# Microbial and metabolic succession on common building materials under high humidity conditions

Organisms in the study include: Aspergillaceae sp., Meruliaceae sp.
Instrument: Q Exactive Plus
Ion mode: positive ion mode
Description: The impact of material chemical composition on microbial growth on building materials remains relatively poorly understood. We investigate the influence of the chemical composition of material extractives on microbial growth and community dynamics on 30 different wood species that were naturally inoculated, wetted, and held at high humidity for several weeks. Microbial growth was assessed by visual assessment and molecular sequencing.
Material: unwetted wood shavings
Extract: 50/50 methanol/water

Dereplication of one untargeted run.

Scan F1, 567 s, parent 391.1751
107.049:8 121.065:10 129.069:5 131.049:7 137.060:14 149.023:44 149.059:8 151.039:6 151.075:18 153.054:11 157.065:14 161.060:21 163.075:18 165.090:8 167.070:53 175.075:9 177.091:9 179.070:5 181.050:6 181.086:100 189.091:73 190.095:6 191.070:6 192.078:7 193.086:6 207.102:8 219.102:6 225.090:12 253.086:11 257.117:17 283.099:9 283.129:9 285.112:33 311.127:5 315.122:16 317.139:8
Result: C21H27O7+; most likely C21H26O7 as [M+H]+. No structure assigned.

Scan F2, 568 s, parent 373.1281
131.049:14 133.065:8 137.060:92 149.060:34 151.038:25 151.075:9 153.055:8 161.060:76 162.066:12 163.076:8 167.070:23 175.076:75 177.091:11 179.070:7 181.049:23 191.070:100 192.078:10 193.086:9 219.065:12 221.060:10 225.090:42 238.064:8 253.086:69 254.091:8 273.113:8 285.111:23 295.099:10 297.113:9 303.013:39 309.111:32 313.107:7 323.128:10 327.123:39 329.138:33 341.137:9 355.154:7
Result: Ion formula probably C20H21O7+.

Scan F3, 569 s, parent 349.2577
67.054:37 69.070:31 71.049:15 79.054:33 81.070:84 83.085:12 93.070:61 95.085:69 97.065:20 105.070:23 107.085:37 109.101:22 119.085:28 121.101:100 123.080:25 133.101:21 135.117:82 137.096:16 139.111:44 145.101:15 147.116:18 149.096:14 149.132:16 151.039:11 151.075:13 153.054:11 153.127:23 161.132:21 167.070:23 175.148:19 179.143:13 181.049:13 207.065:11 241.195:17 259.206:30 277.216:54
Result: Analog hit: FA 18:1;O2 | [M+H]+ | delta +34.0055 | +H2O2. Likely C18H36O6, observed as [M+H]+. The scaffold is a hypothesis.

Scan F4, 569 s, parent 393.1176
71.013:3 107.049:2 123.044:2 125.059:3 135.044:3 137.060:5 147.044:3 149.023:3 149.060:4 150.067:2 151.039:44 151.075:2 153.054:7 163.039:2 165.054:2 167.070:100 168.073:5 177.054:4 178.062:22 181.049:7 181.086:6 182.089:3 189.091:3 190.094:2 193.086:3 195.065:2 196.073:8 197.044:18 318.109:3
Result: C19H21O9+; most likely C19H20O9 as [M+H]+. No structure assigned.

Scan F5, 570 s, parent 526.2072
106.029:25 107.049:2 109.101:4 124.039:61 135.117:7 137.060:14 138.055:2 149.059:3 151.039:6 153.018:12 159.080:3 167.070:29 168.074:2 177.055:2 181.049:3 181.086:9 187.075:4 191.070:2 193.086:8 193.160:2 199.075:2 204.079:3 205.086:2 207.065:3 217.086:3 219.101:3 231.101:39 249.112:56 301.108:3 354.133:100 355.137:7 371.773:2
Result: C28H32NO9+; most likely C28H31NO9 as [M+H]+. No structure assigned.

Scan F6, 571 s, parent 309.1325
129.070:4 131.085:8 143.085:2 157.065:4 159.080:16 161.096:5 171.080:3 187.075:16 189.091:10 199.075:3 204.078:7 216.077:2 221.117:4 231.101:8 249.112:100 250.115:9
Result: C16H21O6+; most likely C16H20O6 as [M+H]+. No structure assigned.

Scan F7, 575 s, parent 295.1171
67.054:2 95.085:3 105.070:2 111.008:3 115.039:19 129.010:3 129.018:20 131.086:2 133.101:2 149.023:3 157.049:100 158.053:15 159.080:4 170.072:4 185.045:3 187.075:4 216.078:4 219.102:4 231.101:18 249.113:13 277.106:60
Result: Level 4: C15H18O6 | [M+H]+.

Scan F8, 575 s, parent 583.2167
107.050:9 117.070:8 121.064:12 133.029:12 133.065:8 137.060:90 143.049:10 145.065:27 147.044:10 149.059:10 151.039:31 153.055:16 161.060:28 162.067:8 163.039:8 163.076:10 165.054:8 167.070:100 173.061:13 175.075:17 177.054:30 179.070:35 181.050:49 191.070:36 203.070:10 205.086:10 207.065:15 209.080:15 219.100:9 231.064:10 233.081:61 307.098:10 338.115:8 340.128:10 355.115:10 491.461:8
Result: Ion formula C31H35O11+; adduct and structure open.

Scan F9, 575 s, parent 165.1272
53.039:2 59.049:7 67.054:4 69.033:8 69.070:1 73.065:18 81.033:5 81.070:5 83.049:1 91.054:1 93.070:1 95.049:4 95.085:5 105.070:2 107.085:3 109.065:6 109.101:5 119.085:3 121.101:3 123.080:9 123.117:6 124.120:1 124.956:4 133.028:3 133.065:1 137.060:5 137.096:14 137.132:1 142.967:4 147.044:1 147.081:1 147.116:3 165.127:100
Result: Ion formula C11H17O+; adduct and structure open.

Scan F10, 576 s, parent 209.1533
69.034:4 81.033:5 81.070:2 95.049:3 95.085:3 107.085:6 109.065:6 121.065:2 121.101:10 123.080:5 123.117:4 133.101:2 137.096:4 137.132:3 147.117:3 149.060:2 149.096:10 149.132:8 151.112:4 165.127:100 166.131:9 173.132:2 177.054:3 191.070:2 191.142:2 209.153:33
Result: Ion formula C13H21O2+; adduct and structure open.

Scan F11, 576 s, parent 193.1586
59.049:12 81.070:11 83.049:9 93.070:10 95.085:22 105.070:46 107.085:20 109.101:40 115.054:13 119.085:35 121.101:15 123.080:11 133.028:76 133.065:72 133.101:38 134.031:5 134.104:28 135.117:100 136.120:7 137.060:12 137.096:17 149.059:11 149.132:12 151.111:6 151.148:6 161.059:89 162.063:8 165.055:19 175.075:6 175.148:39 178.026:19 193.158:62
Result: Ion formula C13H21O+; adduct and structure open.

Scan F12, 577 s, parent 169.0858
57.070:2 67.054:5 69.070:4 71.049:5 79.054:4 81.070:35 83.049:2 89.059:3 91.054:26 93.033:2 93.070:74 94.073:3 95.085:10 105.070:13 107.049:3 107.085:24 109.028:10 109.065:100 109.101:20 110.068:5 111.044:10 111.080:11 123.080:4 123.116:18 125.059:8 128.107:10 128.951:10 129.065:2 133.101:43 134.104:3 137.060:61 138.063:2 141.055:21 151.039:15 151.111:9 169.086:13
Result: Ion formula C9H13O3+; adduct and structure open.

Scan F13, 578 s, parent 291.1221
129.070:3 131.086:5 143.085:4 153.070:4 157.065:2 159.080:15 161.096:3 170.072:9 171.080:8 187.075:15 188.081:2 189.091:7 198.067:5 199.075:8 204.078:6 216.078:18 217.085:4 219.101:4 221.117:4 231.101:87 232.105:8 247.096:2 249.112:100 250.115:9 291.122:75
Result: Ion formula C16H19O5+; adduct and structure open.

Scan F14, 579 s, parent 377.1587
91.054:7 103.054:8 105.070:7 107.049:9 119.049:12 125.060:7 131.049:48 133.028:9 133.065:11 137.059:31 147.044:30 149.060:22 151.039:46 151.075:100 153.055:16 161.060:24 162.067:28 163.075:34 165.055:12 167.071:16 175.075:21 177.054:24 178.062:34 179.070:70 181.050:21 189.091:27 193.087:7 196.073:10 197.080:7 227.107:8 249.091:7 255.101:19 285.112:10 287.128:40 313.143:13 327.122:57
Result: Ion formula C20H25O7+; adduct and structure open.

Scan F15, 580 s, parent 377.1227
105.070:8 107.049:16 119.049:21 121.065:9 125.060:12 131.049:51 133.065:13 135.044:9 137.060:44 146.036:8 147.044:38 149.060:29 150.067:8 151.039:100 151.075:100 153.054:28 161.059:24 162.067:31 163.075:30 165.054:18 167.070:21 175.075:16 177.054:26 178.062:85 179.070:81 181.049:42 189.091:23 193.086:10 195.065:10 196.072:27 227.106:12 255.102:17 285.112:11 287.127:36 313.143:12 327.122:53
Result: C19H21O8+; most likely C19H20O8 as [M+H]+. No structure assigned.

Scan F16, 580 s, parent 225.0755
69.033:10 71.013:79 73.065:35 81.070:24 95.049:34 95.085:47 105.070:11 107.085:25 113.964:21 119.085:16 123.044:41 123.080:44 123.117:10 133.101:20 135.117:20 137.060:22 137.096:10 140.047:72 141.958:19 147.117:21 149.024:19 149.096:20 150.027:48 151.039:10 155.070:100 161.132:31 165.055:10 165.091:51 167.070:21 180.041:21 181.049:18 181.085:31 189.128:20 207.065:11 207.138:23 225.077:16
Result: C11H13O5+; most likely C11H12O5 as [M+H]+. No structure assigned.
Possible structures for C11H12O5 [M+H]+ (probability): 42% 3-hydroxy-1-(4-hydroxy-3,5-dimethoxyphenyl)prop-2-en-1-one, COc1cc(C(=O)C=CO)cc(OC)c1O | 18% 1-(4-hydroxy-3,5-dimethoxy-phenyl)-propane-1,2-dione, COc1cc(C(=O)C(C)=O)cc(OC)c1O | 10% (2,6-dimethoxyphenyl) 2-oxopropanoate, COc1cccc(OC)c1OC(=O)C(C)=O | 6% (2,6-dimethoxyphenyl) 3-oxopropanoate, COc1cccc(OC)c1OC(=O)CC=O | 24% none of these

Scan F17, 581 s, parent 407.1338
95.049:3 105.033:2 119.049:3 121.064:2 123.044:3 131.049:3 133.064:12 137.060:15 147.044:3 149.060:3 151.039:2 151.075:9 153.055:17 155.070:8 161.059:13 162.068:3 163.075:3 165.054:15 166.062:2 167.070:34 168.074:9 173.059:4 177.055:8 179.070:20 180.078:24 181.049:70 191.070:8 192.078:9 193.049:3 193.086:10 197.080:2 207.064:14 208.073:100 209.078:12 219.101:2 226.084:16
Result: C20H23O9+; most likely C20H22O9 as [M+H]+. No structure assigned.
Possible structures for C20H22O9 [M+H]+ (probability): 8% COc1cc(C(=O)C(CO)Oc2c(OC)cc(C=O)cc2OC)cc(OC)c1O (in silico) | 6% COC(=O)C(c1ccc(O)c(OC)c1)C(CO)Oc1ccc(C(=O)O)cc1OC | 86% none of these

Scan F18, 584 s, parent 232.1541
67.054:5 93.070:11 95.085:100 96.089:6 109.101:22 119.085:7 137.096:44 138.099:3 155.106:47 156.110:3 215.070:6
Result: C11H22NO4+; most likely C11H18O4 as [M+NH4]+. No structure assigned.
